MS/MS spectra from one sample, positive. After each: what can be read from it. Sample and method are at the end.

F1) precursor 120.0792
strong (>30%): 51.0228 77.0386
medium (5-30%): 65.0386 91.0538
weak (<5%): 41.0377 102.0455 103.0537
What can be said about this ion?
The ion is C8H10N+. Class: Benzene and substituted derivatives. RT = 1.6 min.
Peak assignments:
  51.0228 = C4H3+ (C4H7N lost)
  65.0386 = C5H5+ (C3H5N lost)
  77.0386 = C6H5+ (C2H5N lost)
  91.0538 = C7H7+ (CH3N lost)
  103.0537 = C8H7+ (NH3 lost)

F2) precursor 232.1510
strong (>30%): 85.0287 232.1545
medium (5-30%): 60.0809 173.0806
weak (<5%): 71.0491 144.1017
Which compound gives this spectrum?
The ion is C11H22NO4+. RT = 1.9 min.
Peak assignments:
  60.0809 = C3H10N+
  85.0287 = C4H5O2+
  173.0806 = C8H13O4+ (C3H9N lost)
  232.1545 = C11H22NO4+ precursor

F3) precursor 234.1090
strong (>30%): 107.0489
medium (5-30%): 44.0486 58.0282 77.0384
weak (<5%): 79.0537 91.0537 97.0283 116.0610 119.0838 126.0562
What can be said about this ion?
Ion C11H15F3NO+; neutral C11H14F3NO, RDBE 4; structure open. RT = 3.4 min.
Peak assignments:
  44.0486 = C2H6N+
  58.0282 = C2H4NO+
  77.0384 = C6H5+
  79.0537 = C6H7+
  107.0489 = C7H7O+

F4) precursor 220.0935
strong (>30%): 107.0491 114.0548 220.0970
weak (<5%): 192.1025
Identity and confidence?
The ion is C12H14NO3+. RT = 2.7 min.
Peak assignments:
  107.0491 = C7H7O+
  114.0548 = C5H8NO2+
  220.0970 = C12H14NO3+ precursor

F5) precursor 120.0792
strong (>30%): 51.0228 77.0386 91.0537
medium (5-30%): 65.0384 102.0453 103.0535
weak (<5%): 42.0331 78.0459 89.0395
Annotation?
The ion is C8H10N+. Class: Benzene and substituted derivatives. RT = 1.6 min.
Peak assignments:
  42.0331 = C2H4N+ (C6H6 lost)
  51.0228 = C4H3+ (C4H7N lost)
  65.0384 = C5H5+ (C3H5N lost)
  77.0386 = C6H5+ (C2H5N lost)
  91.0537 = C7H7+ (CH3N lost)
  103.0535 = C8H7+ (NH3 lost)

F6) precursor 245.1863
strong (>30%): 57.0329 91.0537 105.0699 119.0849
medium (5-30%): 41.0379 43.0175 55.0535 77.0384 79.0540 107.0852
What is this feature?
Ion C15H26NaO+; neutral C15H26O, RDBE 3; structure open. RT = 8.4 min.
Peak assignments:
  41.0379 = C3H5+
  43.0175 = C2H3O+
  55.0535 = C4H7+
  57.0329 = C3H5O+
  77.0384 = C6H5+
  79.0540 = C6H7+
  91.0537 = C7H7+
  105.0699 = C8H9+
  107.0852 = C8H11+
  119.0849 = C9H11+

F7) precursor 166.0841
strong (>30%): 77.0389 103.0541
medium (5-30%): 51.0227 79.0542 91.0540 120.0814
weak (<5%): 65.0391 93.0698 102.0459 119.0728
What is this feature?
The ion is C9H12NO2+. RT = 1.6 min.
Peak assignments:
  51.0227 = C4H3+
  77.0389 = C6H5+ (C3H7NO2 lost)
  79.0542 = C6H7+ (C3H5NO2 lost)
  91.0540 = C7H7+ (C2H5NO2 lost)
  103.0541 = C8H7+ (CH5NO2 lost)
  120.0814 = C8H10N+ (CH2O2 lost)

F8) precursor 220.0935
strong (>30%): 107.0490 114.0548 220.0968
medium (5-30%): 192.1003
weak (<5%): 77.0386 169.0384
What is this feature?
The ion is C12H14NO3+. RT = 2.7 min.
Peak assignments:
  77.0386 = C6H5+
  107.0490 = C7H7O+
  114.0548 = C5H8NO2+
  192.1003 = C11H14NO2+ (CO lost)
  220.0968 = C12H14NO3+ precursor

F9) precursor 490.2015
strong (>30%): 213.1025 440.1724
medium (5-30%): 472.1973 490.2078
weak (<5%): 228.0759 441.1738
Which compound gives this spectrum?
Not annotated. RT = 5.5 min

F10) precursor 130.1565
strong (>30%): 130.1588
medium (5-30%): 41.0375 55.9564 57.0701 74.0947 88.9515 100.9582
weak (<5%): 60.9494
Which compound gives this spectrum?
The ion is C8H20N+. Class: Organonitrogen compounds. RT = 13.4 min.
Peak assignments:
  41.0375 = C3H5+ (C5H15N lost)
  57.0701 = C4H9+ (C4H11N lost)
  130.1588 = C8H20N+ precursor

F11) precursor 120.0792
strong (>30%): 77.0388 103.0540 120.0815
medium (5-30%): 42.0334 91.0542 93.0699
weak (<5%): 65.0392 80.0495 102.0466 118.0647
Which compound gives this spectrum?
The ion is C8H10N+. RT = 1.6 min.
Peak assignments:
  42.0334 = C2H4N+ (C6H6 lost)
  77.0388 = C6H5+ (C2H5N lost)
  91.0542 = C7H7+ (CH3N lost)
  93.0699 = C7H9+ (HCN lost)
  103.0540 = C8H7+ (NH3 lost)
  120.0815 = C8H10N+ precursor

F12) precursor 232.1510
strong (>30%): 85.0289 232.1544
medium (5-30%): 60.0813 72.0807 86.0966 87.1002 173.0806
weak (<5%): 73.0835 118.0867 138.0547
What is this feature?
The ion is C11H22NO4+. RT = 1.8 min.
Peak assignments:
  60.0813 = C3H10N+
  72.0807 = C4H10N+
  85.0289 = C4H5O2+
  86.0966 = C5H12N+
  173.0806 = C8H13O4+ (C3H9N lost)
  232.1544 = C11H22NO4+ precursor

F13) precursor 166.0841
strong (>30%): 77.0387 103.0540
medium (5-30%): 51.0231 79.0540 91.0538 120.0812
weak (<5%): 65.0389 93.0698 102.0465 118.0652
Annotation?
The ion is C9H12NO2+. RT = 1.6 min.
Peak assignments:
  51.0231 = C4H3+
  77.0387 = C6H5+ (C3H7NO2 lost)
  79.0540 = C6H7+ (C3H5NO2 lost)
  91.0538 = C7H7+ (C2H5NO2 lost)
  93.0698 = C7H9+ (C2H3NO2 lost)
  103.0540 = C8H7+ (CH5NO2 lost)
  120.0812 = C8H10N+ (CH2O2 lost)

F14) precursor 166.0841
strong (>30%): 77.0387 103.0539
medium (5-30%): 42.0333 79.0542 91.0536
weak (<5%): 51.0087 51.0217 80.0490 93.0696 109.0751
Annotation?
The ion is C9H12NO2+. RT = 1.7 min.
Peak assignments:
  42.0333 = C2H4N+
  77.0387 = C6H5+ (C3H7NO2 lost)
  79.0542 = C6H7+ (C3H5NO2 lost)
  91.0536 = C7H7+ (C2H5NO2 lost)
  103.0539 = C8H7+ (CH5NO2 lost)

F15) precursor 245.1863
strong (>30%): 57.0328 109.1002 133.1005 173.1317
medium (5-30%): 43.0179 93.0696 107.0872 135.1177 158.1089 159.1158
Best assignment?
The ion is C17H25O+. RT = 8.4 min.
Peak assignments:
  43.0179 = C2H3O+
  57.0328 = C3H5O+
  93.0696 = C7H9+
  109.1002 = C8H13+
  133.1005 = C10H13+
  158.1089 = C12H14+•
  159.1158 = C12H15+ (C5H10O lost)
  173.1317 = C13H17+ (C4H8O lost)

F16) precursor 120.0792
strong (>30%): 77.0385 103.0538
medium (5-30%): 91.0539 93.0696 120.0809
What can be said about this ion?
The ion is C8H10N+. RT = 1.6 min.
Peak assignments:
  77.0385 = C6H5+ (C2H5N lost)
  91.0539 = C7H7+ (CH3N lost)
  93.0696 = C7H9+ (HCN lost)
  103.0538 = C8H7+ (NH3 lost)
  120.0809 = C8H10N+ precursor

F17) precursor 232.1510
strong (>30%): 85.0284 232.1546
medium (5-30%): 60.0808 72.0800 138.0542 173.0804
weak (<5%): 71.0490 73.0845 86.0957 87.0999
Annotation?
The ion is C11H22NO4+. RT = 1.9 min.
Peak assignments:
  60.0808 = C3H10N+
  71.0490 = C4H7O+
  72.0800 = C4H10N+
  85.0284 = C4H5O2+
  86.0957 = C5H12N+
  173.0804 = C8H13O4+ (C3H9N lost)
  232.1546 = C11H22NO4+ precursor

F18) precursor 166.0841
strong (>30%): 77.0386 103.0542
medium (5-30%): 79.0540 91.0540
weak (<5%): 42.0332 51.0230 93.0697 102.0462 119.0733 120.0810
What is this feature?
The ion is C9H12NO2+. RT = 1.7 min.
Peak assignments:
  51.0230 = C4H3+
  77.0386 = C6H5+ (C3H7NO2 lost)
  79.0540 = C6H7+ (C3H5NO2 lost)
  91.0540 = C7H7+ (C2H5NO2 lost)
  103.0542 = C8H7+ (CH5NO2 lost)

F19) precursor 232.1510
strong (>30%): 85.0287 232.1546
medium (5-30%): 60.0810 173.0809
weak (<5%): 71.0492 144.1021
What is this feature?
The ion is C11H22NO4+. RT = 1.9 min.
Peak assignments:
  60.0810 = C3H10N+
  71.0492 = C4H7O+
  85.0287 = C4H5O2+
  173.0809 = C8H13O4+ (C3H9N lost)
  232.1546 = C11H22NO4+ precursor

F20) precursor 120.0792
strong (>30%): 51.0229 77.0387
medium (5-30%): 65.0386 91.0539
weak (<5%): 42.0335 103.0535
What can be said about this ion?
The ion is C8H10N+. Class: Benzene and substituted derivatives. RT = 1.6 min.
Peak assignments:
  42.0335 = C2H4N+ (C6H6 lost)
  51.0229 = C4H3+ (C4H7N lost)
  65.0386 = C5H5+ (C3H5N lost)
  77.0387 = C6H5+ (C2H5N lost)
  91.0539 = C7H7+ (CH3N lost)

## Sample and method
Sample origin: Penicillium atrosanguineum
Acquired on: 6545 Q-TOF LC/MS
Preparation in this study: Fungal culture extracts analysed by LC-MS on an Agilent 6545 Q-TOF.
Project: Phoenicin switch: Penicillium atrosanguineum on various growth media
